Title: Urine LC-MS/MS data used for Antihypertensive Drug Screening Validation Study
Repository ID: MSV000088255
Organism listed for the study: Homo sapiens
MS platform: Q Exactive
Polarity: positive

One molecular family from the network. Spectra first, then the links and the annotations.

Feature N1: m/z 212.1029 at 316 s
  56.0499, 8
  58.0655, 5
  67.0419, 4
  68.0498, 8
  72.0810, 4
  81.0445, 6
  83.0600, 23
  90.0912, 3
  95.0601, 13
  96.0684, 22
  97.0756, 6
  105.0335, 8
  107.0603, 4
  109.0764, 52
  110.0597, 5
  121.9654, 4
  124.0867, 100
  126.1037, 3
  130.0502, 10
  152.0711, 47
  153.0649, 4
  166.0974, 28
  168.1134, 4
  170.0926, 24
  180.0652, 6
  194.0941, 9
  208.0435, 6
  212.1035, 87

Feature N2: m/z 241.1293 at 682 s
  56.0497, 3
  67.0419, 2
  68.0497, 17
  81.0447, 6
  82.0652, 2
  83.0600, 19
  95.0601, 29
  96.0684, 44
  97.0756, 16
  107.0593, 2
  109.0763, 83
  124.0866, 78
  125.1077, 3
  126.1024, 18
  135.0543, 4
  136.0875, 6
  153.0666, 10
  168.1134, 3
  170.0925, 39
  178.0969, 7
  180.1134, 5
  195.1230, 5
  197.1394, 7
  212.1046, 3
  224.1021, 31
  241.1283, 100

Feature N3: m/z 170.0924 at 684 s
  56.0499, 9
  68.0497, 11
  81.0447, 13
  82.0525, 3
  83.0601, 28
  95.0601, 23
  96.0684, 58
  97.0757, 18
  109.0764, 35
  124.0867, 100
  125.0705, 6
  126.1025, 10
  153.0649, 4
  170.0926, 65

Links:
N2 - N3: 71.0369 (+C3H5NO)
N1 - N3: 42.0105 (+C2H2O)

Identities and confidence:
N3: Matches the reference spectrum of 1-Methyl-L-histidine. Formula C7H11N3O2, ion [M+H]+, structure n1(C)cnc(CC(N)C(=O)O)c1. The isomer 3-methylhistidine (Cn1cncc1CC(N)C(=O)O) fits about as well. (Organic acids and derivatives > Carboxylic acids and derivatives)
N2: Putatively Anserine (C10H16N4O3, [M+H]+): NCCC(O)=NC(Cc1cncn1C)C(=O)O
N1: Main product ions: 152.0711 C8H10NO2+, 124.0867 C6H10N3+, 109.0764 C6H9N2+. Formula C9H13N3O3, ion [M+H]+. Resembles N-Acetyl-3-methylhistidine (CC(=O)NC(Cc1cncn1C)C(=O)O) but not peak for peak; possibly an isomer.
